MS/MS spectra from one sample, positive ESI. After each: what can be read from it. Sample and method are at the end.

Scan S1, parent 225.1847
149.1326 999 C11H17+ (C3H8O2 lost)
133.1013 700
109.1016 276 C8H13+ (C6H12O2 lost)
91.0548 200 C7H7+ (C7H18O2 lost)
107.0859 197 C8H11+ (C6H14O2 lost)
119.0858 170 C9H11+ (C5H14O2 lost)
189.1642 138 C14H21+ (2 H2O lost)
85.0655 126 C5H9O+ (C9H16O lost)
95.0861 116 C7H11+ (C7H14O2 lost)
121.1014 107 C9H13+ (C5H12O2 lost)
161.0961 89
105.0704 87 C8H9+ (C6H16O2 lost)
93.0704 76 C7H9+ (C7H16O2 lost)
123.1171 72 C9H15+ (C5H10O2 lost)
147.1167 60 C11H15+ (C3H10O2 lost)
207.1738 55 C14H23O+ (H2O lost)
151.1119 50 C10H15O+ (C4H10O lost)
167.1435 46 C11H19O+ (C3H6O lost)
81.0705 45 C6H9+ (C8H16O2 lost)
83.0861 43 C6H11+ (C8H14O2 lost)
125.0965 34
143.0858 28
111.0809 25
207.1382 21
79.0550 19
99.0811 18
97.0651 17
179.1068 17
Call: C14H25O2+; most likely C14H24O2 as [M+H]+. No structure assigned. Retention 9.6 min.

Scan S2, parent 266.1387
224.0918 999 C11H14NO4+ (C3H6 lost)
196.0606 589 C9H10NO4+ (C5H10 lost)
266.1393 219 precursor
178.0500 24
Call: Ion formula C14H20NO4+; adduct and structure open. Retention 9.7 min.

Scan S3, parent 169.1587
95.0860 999 C7H11+ (C4H10O lost)
111.1172 824 C8H15+ (C3H6O lost)
169.1588 692 precursor
151.1480 619 C11H19+ (H2O lost)
113.0964 466 C7H13O+ (C4H8 lost)
83.0862 459 C6H11+ (C5H10O lost)
109.1016 431 C8H13+ (C3H8O lost)
81.0706 283 C6H9+ (C5H12O lost)
109.0652 112
86.9565 83
111.0441 82
123.1173 73 C9H15+ (C2H6O lost)
104.9665 66
97.1016 66 C7H13+ (C4H8O lost)
85.0655 61 C5H9O+ (C6H12 lost)
123.0807 60
99.0808 60 C6H11O+ (C5H10 lost)
93.0704 55
157.8239 39
Call: Ion formula C11H21O+; adduct and structure open. Retention 9.9 min.

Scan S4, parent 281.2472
95.0861 999 C7H11+ (C11H22O2 lost)
109.1016 770 C8H13+ (C10H20O2 lost)
81.0705 581 C6H9+
89.0238 488
281.2476 466 precursor
107.0861 341 C8H11+ (C10H22O2 lost)
85.0653 328 C5H9O+ (C13H24O lost)
121.1015 317 C9H13+ (C9H20O2 lost)
123.1166 303 C9H15+ (C9H18O2 lost)
83.0861 294 C6H11+ (C12H22O2 lost)
221.1328 257
263.2367 231 C18H31O+ (H2O lost)
147.1167 227 C11H15+ (C7H18O2 lost)
123.0806 209 C8H11O+ (C10H22O lost)
163.1482 191 C12H19+ (C6H14O2 lost)
161.1324 189
149.1325 184 C11H17+ (C7H16O2 lost)
93.0704 179 C7H9+ (C11H24O2 lost)
125.0963 178 C8H13O+ (C10H20O lost)
135.1171 177 C10H15+ (C8H18O2 lost)
137.1326 171 C10H17+ (C8H16O2 lost)
143.1068 157 C8H15O2+ (C10H18 lost)
97.1018 135 C7H13+ (C11H20O2 lost)
263.2002 124
113.0965 123 C7H13O+ (C11H20O lost)
139.1117 118 C9H15O+ (C9H18O lost)
119.0856 115 C9H11+ (C9H22O2 lost)
105.0702 113 C8H9+ (C10H24O2 lost)
Call: Ion formula C18H33O2+; adduct and structure open. Retention 10.0 min.

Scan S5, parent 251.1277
149.0234 999 C8H5O3+ (C6H14O lost)
215.1793 970
233.1900 751
175.1486 655
121.1013 608 C9H13+ (C5H6O4 lost)
159.1171 560 C12H15+ (C2H4O4 lost)
163.1119 511 C11H15O+ (C3H4O3 lost)
219.1010 455
123.0807 412 C8H11O+ (C6H8O3 lost)
95.0860 400 C7H11+ (C7H8O4 lost)
81.0706 382 C6H9+ (C8H10O4 lost)
109.1013 369 C8H13+ (C6H6O4 lost)
191.1064 353 C12H15O2+ (C2H4O2 lost)
133.1014 345 C10H13+ (C4H6O4 lost)
119.0858 324 C9H11+ (C5H8O4 lost)
107.0858 305 C8H11+ (C6H8O4 lost)
93.0704 275 C7H9+ (C7H10O4 lost)
147.1169 264 C11H15+ (C3H4O4 lost)
145.1012 256 C11H13+ (C3H6O4 lost)
135.1166 253 C10H15+ (C4H4O4 lost)
127.1117 238 C8H15O+ (C6H4O3 lost)
123.1171 238 C9H15+ (C5H4O4 lost)
173.1327 230 C13H17+ (CH2O4 lost)
177.0547 216 C10H9O3+ (C4H10O lost)
177.0912 207 C11H13O2+ (C3H6O2 lost)
149.1324 198 C11H17+ (C3H2O4 lost)
121.0654 195 C8H9O+ (C6H10O3 lost)
165.1275 191 C11H17O+ (C3H2O3 lost)
Call: C14H19O4+; most likely C14H18O4 as [M+H]+. No structure assigned. Retention 10.0 min.

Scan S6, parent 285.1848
85.0654 999 C5H9O+
225.1275 511 C16H17O+ (C3H8O lost)
155.0856 129 C12H11+ (C7H14O2 lost)
267.1739 122
207.1171 109 C16H15+ (C3H10O2 lost)
197.1313 48
285.1830 42 precursor
183.1165 30
181.1014 30
249.1625 28
80.9486 25
167.0859 17
95.0861 16
123.0807 13
109.1016 12
141.0911 12
192.0942 12
209.1325 12
243.1388 12
Call: Ion formula C19H25O2+; adduct and structure open. Retention 10.1 min.

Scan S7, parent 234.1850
234.1852 999 precursor
105.0339 486 C7H5O+ (C8H19N lost)
120.0811 68 C8H10N+ (C7H14O lost)
178.1226 56 C11H16NO+ (C4H8 lost)
216.1469 51
217.1076 26
108.0813 16
224.2371 16
85.9428 13
Call: C15H24NO+; most likely C15H23NO as [M+H]+. No structure assigned. Class: Benzene and substituted derivatives. Retention 10.1 min.
Structure candidates for C15H23NO [M+H]+, most likely first: N,N-dibutylbenzamide, CCCCN(CCCC)C(=O)c1ccccc1, p=0.15; N-octylbenzamide, CCCCCCCCNC(=O)c1ccccc1, p=0.04; not listed, p=0.81

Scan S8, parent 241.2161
109.1016 999 C8H13+ (C7H16O2 lost)
95.0860 770 C7H11+ (C8H18O2 lost)
123.1171 731 C9H15+ (C6H14O2 lost)
205.1951 528 C15H25+ (2 H2O lost)
149.1326 392
81.0705 385 C6H9+ (C9H20O2 lost)
121.1015 328 C9H13+ (C6H16O2 lost)
135.1170 317
163.1480 299 C12H19+ (C3H10O2 lost)
241.2160 282 precursor
107.0859 282 C8H11+ (C7H18O2 lost)
165.1640 223 C12H21+ (C3H8O2 lost)
97.1017 219 C7H13+ (C8H16O2 lost)
200.2014 191
83.0861 186 C6H11+ (C9H18O2 lost)
113.0964 164 C7H13O+ (C8H16O lost)
93.0702 159 C7H9+ (C8H20O2 lost)
85.0654 95 C5H9O+ (C10H20O lost)
125.0965 88 C8H13O+ (C7H16O lost)
111.1170 75 C8H15+ (C7H14O2 lost)
99.0809 72 C6H11O+ (C9H18O lost)
137.1326 71 C10H17+ (C5H12O2 lost)
127.1121 68 C8H15O+ (C7H14O lost)
151.1482 62 C11H19+ (C4H10O2 lost)
79.0549 57 C6H7+ (C9H22O2 lost)
223.2060 43 C15H27O+ (H2O lost)
181.1585 43 C12H21O+ (C3H8O lost)
153.1277 37
Call: C15H29O2+; most likely C15H28O2 as [M+H]+. No structure assigned. Retention 10.1 min.

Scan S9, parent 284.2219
113.0237 999 C5H5O3+ (C11H25N lost)
224.1645 65 C13H22NO2+ (C3H8O lost)
168.1017 45 C9H14NO2+ (C7H16O lost)
155.0706 28
85.0291 27
112.0392 23
131.0343 23
154.0500 16
243.1372 16
207.1169 14
130.1590 13
267.1161 11
179.0527 10
Call: Best ion formula, uncertain: C16H30NO3+. Retention 10.2 min.

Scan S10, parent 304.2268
85.0654 999 C5H9O+
251.1795 528 C19H23+ (2 H2O + NH3 lost)
269.1901 458 C19H25O+ (H2O + NH3 lost)
209.1326 271 C16H17+ (C3H13NO2 lost)
91.0548 260 C7H7+
211.1482 229 C16H19+ (C3H11NO2 lost)
169.1012 171
212.2373 141
225.1640 101 C17H21+ (C2H9NO2 lost)
227.1795 63 C17H23+ (C2H7NO2 lost)
183.1170 44
287.2002 44 C19H27O2+ (NH3 lost)
227.1445 38
80.0502 34
185.1321 33
113.0600 27
167.0857 23
159.1165 21
157.1011 20
181.1015 18
199.1485 16
143.0856 16
111.1174 13
171.1172 11
Call: Ion formula C19H30NO2+; adduct and structure open. Retention 10.2 min.

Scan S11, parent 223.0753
167.0856 999 C13H11+ (C2O2 lost)
195.0807 723 C14H11O+ (CO lost)
223.0764 511 precursor
149.0234 162
165.0702 95 C13H9+ (C2H2O2 lost)
181.0647 92 C13H9O+ (C2H2O lost)
178.0777 92
152.0619 80
177.0707 66 C14H9+ (CH2O2 lost)
153.0700 64 C12H9+ (C3H2O2 lost)
194.0739 51
105.0342 48 C7H5O+ (C8H6O lost)
179.0865 41 C14H11+ (CO2 lost)
177.0552 41
145.0291 35
158.9730 30
112.9673 29
153.0915 25
205.0764 24
166.0785 24
107.0863 24
205.1604 23
140.9617 22
181.1019 22
195.1954 21
95.0864 20
109.1019 18
208.0887 18
Call: Ion formula C15H11O2+; adduct and structure open. Retention 10.3 min.

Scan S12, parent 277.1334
277.1338 999 precursor
170.0603 178 C11H8NO+ (C7H9N lost)
249.1384 108 C17H17N2+ (CO lost)
160.0758 99 C10H10NO+ (C8H7N lost)
146.0601 86 C9H8NO+ (C9H9N lost)
142.0651 73 C10H8N+ (C8H9NO lost)
91.0548 28 C7H7+ (C11H10N2O lost)
217.1050 25
175.0577 24
259.2053 23
132.0810 21 C9H10N+ (C9H7NO lost)
189.0730 21
144.0806 18 C10H10N+ (C8H7NO lost)
115.0545 17 C9H7+ (C9H10N2O lost)
203.0889 15
241.1948 15
161.0418 14
235.1149 12
249.1148 12
109.1015 11
172.0760 10 C11H10NO+ (C7H7N lost)
143.0735 10
130.0653 10 C9H8N+ (C9H9NO lost)
121.1012 10
233.1080 9 C16H13N2+ (C2H4O lost)
147.1169 9
123.0808 9 C8H11O+ (C10H6N2 lost)
191.1423 8
Call: Ion formula C18H17N2O+; adduct and structure open. Retention 10.3 min.

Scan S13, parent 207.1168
179.0856 999 C14H11+ (C2H4 lost)
207.1168 170 precursor
178.0777 143 C14H10+•
165.0700 96 C13H9+ (C3H6 lost)
165.1139 18
80.9487 11
Call: Ion formula C16H15+; adduct and structure open. Retention 10.3 min.

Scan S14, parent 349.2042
129.0911 999 C7H13O2+
163.0061 625 C5H7O4S+ (C12H26O lost)
108.9958 243 C2H5O3S+
237.0793 225 C9H17O5S+ (C8H16 lost)
90.9854 88 C2H3O2S+
132.0117 58
113.1332 47 C8H17+
81.0011 39
120.9956 36
95.0859 35
105.0335 27
Call: Formula C17H32O5S ([M+H]+), rings plus double bonds: 2. No structure assigned. Retention 10.3 min.

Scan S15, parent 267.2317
109.1016 999 C8H13+ (C9H18O2 lost)
98.9846 755
85.0653 525 C5H9O+ (C12H22O lost)
95.0860 470 C7H11+ (C10H20O2 lost)
123.1170 466 C9H15+ (C8H16O2 lost)
107.0860 421 C8H11+ (C9H20O2 lost)
135.1171 421 C10H15+ (C7H16O2 lost)
121.1015 336 C9H13+ (C8H18O2 lost)
191.1798 334 C14H23+ (C3H8O2 lost)
81.0706 245 C6H9+ (C11H22O2 lost)
231.2114 191 C17H27+ (2 H2O lost)
83.0863 184 C6H11+ (C11H20O2 lost)
151.1485 161 C11H19+ (C6H12O2 lost)
149.1324 135 C11H17+ (C6H14O2 lost)
249.2216 125 C17H29O+ (H2O lost)
267.2315 117 precursor
127.1123 115 C8H15O+ (C9H16O lost)
161.1329 109
119.0860 107 C9H11+ (C8H20O2 lost)
93.0702 100 C7H9+ (C10H22O2 lost)
137.1327 100 C10H17+ (C7H14O2 lost)
125.0962 95 C8H13O+ (C9H18O lost)
175.1483 93
225.1274 80
207.1752 79 C14H23O+ (C3H8O lost)
207.1172 71
133.1014 67 C10H13+ (C7H18O2 lost)
189.1643 60 C14H21+ (C3H10O2 lost)
Call: Ion formula C17H31O2+; adduct and structure open. Retention 10.4 min.

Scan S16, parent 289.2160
85.0654 999 C5H9O+
271.2054 550 C19H27O+ (H2O lost)
289.2130 418
197.1325 315
113.0601 288 C6H9O2+ (C13H20 lost)
253.1948 245 C19H25+ (2 H2O lost)
213.1642 217 C16H21+ (C3H8O2 lost)
133.1014 201 C10H13+ (C9H16O2 lost)
215.1435 193 C15H19O+ (C4H10O lost)
211.1484 165 C16H19+ (C3H10O2 lost)
95.0861 152 C7H11+ (C12H18O2 lost)
147.1165 149 C11H15+ (C8H14O2 lost)
159.1172 144 C12H15+ (C7H14O2 lost)
157.1015 128 C12H13+ (C7H16O2 lost)
119.0857 126 C9H11+ (C10H18O2 lost)
229.1588 119 C16H21O+ (C3H8O lost)
145.1015 118 C11H13+ (C8H16O2 lost)
155.0855 115 C12H11+ (C7H18O2 lost)
171.1169 103 C13H15+ (C6H14O2 lost)
173.1328 98 C13H17+ (C6H12O2 lost)
105.0704 96 C8H9+ (C11H20O2 lost)
161.1328 94 C12H17+ (C7H12O2 lost)
107.0860 94 C8H11+ (C11H18O2 lost)
131.0856 89 C10H11+ (C9H18O2 lost)
229.1955 88 C17H25+ (C2H4O2 lost)
109.1015 86 C8H13+ (C11H16O2 lost)
227.1800 82 C17H23+ (C2H6O2 lost)
93.0705 78 C7H9+ (C12H20O2 lost)
Call: Ion formula C19H29O2+; adduct and structure open. Retention 10.5 min.

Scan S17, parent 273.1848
237.1638 999 C18H21+ (2 H2O lost)
129.0701 655 C10H9+ (C8H16O2 lost)
89.0603 639
185.1326 572 C14H17+ (C4H8O2 lost)
255.1743 503 C18H23O+ (H2O lost)
159.1169 442 C12H15+ (C6H10O2 lost)
227.1794 430 C17H23+ (CH2O2 lost)
181.1012 370
273.1834 292 precursor
171.1169 214 C13H15+ (C5H10O2 lost)
203.1066 185 C13H15O2+ (C5H10 lost)
157.1012 128 C12H13+ (C6H12O2 lost)
199.1118 121 C14H15O+ (C4H10O lost)
213.1638 120 C16H21+ (C2H4O2 lost)
211.1486 95 C16H19+ (C2H6O2 lost)
213.1279 71 C15H17O+ (C3H8O lost)
97.1016 40
131.0858 39
141.0701 35
83.0862 34
197.1326 33
183.1172 32
85.1020 28
143.0860 27
157.0654 26
199.1488 25
215.1437 19
95.0862 18
Call: Ion formula C18H25O2+; adduct and structure open. Retention 10.5 min.

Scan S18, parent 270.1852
214.1592 999 C15H20N+ (C3H4O lost)
270.1863 572 precursor
212.1435 126 C15H18N+ (C3H6O lost)
255.1256 60
252.1759 57 C18H22N+ (H2O lost)
172.1126 53 C12H14N+ (C6H10O lost)
229.1590 42 C16H21O+ (C2H3N lost)
242.1182 33
227.0954 29
186.1279 28
107.0860 19
87.8627 19
Call: C18H24NO+; most likely C18H23NO as [M+H]+. No structure assigned. Retention 10.7 min.

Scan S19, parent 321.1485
219.1168 999 C17H15+ (C4H6O3 lost)
91.0547 260 C7H7+
204.0936 168 C16H12+•
249.1279 138 C18H17O+ (C3H4O2 lost)
247.1125 88 C18H15O+ (C3H6O2 lost)
107.0859 84 C8H11+
229.1005 68
183.1027 66 C10H15O3+ (C11H6 lost)
205.1019 60 C16H13+ (C5H8O3 lost)
127.0759 60 C7H11O2+ (C14H10O lost)
248.1185 54
91.0458 49
Call: Best ion formula, uncertain: C21H21O3+. Retention 10.7 min.

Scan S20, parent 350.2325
171.1169 999 C13H15+ (C7H17NO4 lost)
227.1067 940
199.1119 524
273.1850 463 C18H25O2+ (C2H7NO2 lost)
129.0701 390 C10H9+
209.0963 255
143.0856 242 C11H11+
181.1014 181 C14H13+ (C6H19NO4 lost)
305.2472 137
231.1384 132 C15H19O2+ (C5H13NO2 lost)
185.1539 118 C11H21O2+ (C9H11NO2 lost)
287.2372 61
301.1798 53 C19H25O3+ (CH7NO lost)
157.1014 52 C12H13+ (C8H19NO4 lost)
157.0650 44 C11H9O+ (C9H23NO3 lost)
171.0821 41
333.2063 36
259.1330 34
283.1693 32
245.1176 32
109.1016 27
227.2010 23
217.1225 23
273.1322 18
161.0598 14
89.0604 14
269.2275 14
309.2250 12
Call: C20H32NO4+; most likely C20H28O4 as [M+NH4]+. No structure assigned. Retention 10.7 min.

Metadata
Source given for the study: environmental samples
Acquired on: Q Exactive
Preparation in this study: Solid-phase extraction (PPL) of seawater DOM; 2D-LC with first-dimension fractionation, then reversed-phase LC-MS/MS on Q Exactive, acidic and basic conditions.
Material: seawater dissolved organic matter
Method: acidic mobile phase
Setting: surface seawater, pier
Dataset: 2D-DOM I
